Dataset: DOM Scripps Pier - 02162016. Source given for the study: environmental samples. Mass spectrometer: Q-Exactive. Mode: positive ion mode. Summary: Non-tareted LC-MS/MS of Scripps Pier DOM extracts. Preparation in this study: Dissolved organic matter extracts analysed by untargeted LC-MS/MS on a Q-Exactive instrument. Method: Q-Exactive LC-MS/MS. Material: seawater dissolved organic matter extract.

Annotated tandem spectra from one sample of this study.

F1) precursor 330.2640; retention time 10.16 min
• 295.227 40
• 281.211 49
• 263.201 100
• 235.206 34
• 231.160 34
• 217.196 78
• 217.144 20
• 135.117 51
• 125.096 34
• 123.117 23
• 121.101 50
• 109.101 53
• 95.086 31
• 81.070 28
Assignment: Composition C18H36NO4+; not identified further. (p = 1.00).
Peaks: 81.070 = C6H9+ | 95.086 = C7H11+ | 109.101 = C8H13+ | 121.101 = C9H13+ | 123.117 = C9H15+ | 125.096 = C8H13O+ | 135.117 = C10H15+ (loss of C8H21NO4) | 217.144 = C11H21O4+ (loss of C7H15N) | 217.196 = C16H25+ (loss of C2H11NO4) | 231.160 = C12H23O4+ (loss of C6H13N) | 235.206 = C16H27O+ (loss of C2H9NO3) | 263.201 = C17H27O2+ (loss of CH9NO2) | 281.211 = C17H29O3+ (loss of CH7NO) | 295.227 = C18H31O3+ (loss of H2O + NH3)

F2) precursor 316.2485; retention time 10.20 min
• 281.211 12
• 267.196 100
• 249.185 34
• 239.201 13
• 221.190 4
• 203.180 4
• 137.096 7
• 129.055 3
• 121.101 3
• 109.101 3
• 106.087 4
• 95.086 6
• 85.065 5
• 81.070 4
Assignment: Composition C17H34NO4+; not identified further. (p = 1.00).
Peaks: 81.070 = C6H9+ | 85.065 = C5H9O+ | 95.086 = C7H11+ | 137.096 = C9H13O+ (loss of C8H21NO3) | 221.190 = C15H25O+ (loss of C2H9NO3) | 239.201 = C15H27O2+ (loss of C2H7NO2) | 249.185 = C16H25O2+ (loss of CH9NO2) | 267.196 = C16H27O3+ (loss of CH7NO) | 281.211 = C17H29O3+ (loss of H2O + NH3)

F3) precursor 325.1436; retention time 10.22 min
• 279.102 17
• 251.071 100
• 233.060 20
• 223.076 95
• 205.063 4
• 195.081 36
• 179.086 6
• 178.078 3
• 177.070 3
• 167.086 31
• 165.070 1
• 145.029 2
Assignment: Composition C20H21O4+; not identified further. (p = 1.00).
Peaks: 167.086 = C13H11+ (loss of C7H10O4) | 179.086 = C14H11+ (loss of C6H10O4) | 195.081 = C14H11O+ (loss of C6H10O3) | 223.076 = C15H11O2+ (loss of C5H10O2) | 251.071 = C16H11O3+ (loss of C4H10O) | 279.102 = C18H15O3+ (loss of C2H6O)

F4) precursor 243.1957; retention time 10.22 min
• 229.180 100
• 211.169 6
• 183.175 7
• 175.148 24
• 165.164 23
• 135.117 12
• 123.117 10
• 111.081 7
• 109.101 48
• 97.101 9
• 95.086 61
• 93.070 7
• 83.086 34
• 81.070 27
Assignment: Ion C14H27O3+, likely [M+H]+ of C14H26O3; structure open. (p = 0.98).
Possible structures for C14H26O3 [M+H]+ (probability): methyl 11-oxotridecanoate, CCC(=O)CCCCCCCCCC(=O)OC: 14% | not listed: 86%
Peaks: 81.070 = C6H9+ (loss of C8H18O3) | 83.086 = C6H11+ (loss of C8H16O3) | 93.070 = C7H9+ (loss of C7H18O3) | 95.086 = C7H11+ (loss of C7H16O3) | 97.101 = C7H13+ (loss of C7H14O3) | 109.101 = C8H13+ (loss of C6H14O3) | 111.081 = C7H11O+ (loss of C7H16O2) | 123.117 = C9H15+ (loss of C5H12O3) | 165.164 = C12H21+ (loss of C2H6O3) | 175.148 = C13H19+ (loss of CH8O3) | 183.175 = C12H23O+ (loss of C2H4O2) | 211.169 = C13H23O2+ (loss of CH4O) | 229.180 = C13H25O3+ (loss of CH2)

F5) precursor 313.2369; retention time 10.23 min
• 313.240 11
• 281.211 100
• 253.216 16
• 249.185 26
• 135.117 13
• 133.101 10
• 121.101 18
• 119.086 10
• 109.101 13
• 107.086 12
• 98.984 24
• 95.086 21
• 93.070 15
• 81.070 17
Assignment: Composition C18H33O4+; not identified further. (p = 1.00).
Peaks: 81.070 = C6H9+ | 93.070 = C7H9+ | 95.086 = C7H11+ | 107.086 = C8H11+ | 109.101 = C8H13+ | 119.086 = C9H11+ (loss of C9H22O4) | 121.101 = C9H13+ (loss of C9H20O4) | 133.101 = C10H13+ (loss of C8H20O4) | 135.117 = C10H15+ (loss of C8H18O4) | 249.185 = C16H25O2+ (loss of C2H8O2) | 253.216 = C16H29O2+ (loss of C2H4O2) | 281.211 = C17H29O3+ (loss of CH4O) | 313.240 = precursor

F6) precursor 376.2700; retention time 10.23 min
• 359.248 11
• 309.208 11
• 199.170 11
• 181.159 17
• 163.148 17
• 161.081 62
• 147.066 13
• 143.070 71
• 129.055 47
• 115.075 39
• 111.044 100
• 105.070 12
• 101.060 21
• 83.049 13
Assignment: Ion C19H38NO6+, likely [M+NH4]+ of C19H34O6; structure open. Likely class: Fatty Acyls. (p = 0.99).
Peaks: 83.049 = C5H7O+ | 101.060 = C5H9O2+ | 105.070 = C8H9+ | 111.044 = C6H7O2+ | 115.075 = C6H11O2+ | 129.055 = C6H9O3+ | 143.070 = C7H11O3+ | 147.066 = C6H11O4+ | 161.081 = C7H13O4+ | 163.148 = C12H19+ | 181.159 = C12H21O+ (loss of C7H17NO5) | 199.170 = C12H23O2+ (loss of C7H15NO4)

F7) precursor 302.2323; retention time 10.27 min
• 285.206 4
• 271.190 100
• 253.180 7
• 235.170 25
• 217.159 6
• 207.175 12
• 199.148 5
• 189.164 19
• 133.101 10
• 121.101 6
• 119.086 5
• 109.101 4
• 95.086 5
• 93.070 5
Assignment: Composition C16H32NO4+; not identified further. (p = 1.00).
Peaks: 93.070 = C7H9+ | 95.086 = C7H11+ | 109.101 = C8H13+ (loss of C8H19NO4) | 119.086 = C9H11+ (loss of C7H21NO4) | 121.101 = C9H13+ (loss of C7H19NO4) | 133.101 = C10H13+ (loss of C6H19NO4) | 189.164 = C14H21+ (loss of C2H11NO4) | 199.148 = C15H19+ (loss of CH13NO4) | 207.175 = C14H23O+ (loss of C2H9NO3) | 217.159 = C15H21O+ (loss of CH11NO3) | 235.170 = C15H23O2+ (loss of CH9NO2) | 253.180 = C15H25O3+ (loss of CH7NO) | 271.190 = C15H27O4+ (loss of CH5N) | 285.206 = C16H29O4+ (loss of NH3)

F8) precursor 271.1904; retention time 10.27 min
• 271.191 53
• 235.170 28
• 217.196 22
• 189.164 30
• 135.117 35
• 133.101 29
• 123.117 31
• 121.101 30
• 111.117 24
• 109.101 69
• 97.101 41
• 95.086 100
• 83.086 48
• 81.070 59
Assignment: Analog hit: Neodihydroprotolichesterinic acid | CC1C(=O)OC(CCCCCCCCCC(C)(C)C)C1C(=O)O | [M+H]+ | delta -56.0626 | -C4H8. (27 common, 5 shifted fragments) Formula C15H26O4, [M+H]+. Treat the relationship as a lead only. Co-elutes with F7, which gives this ion as a fragment: possibly formed in the source.
Peaks: 81.070 = C6H9+ (loss of C9H18O4) | 83.086 = C6H11+ (loss of C9H16O4) | 95.086 = C7H11+ (loss of C8H16O4) | 97.101 = C7H13+ (loss of C8H14O4) | 109.101 = C8H13+ (loss of C7H14O4) | 111.117 = C8H15+ (loss of C7H12O4) | 121.101 = C9H13+ (loss of C6H14O4) | 123.117 = C9H15+ (loss of C6H12O4) | 133.101 = C10H13+ (loss of C5H14O4) | 135.117 = C10H15+ (loss of C5H12O4) | 189.164 = C14H21+ (loss of CH6O4) | 235.170 = C15H23O2+ (loss of 2 H2O) | 271.191 = precursor
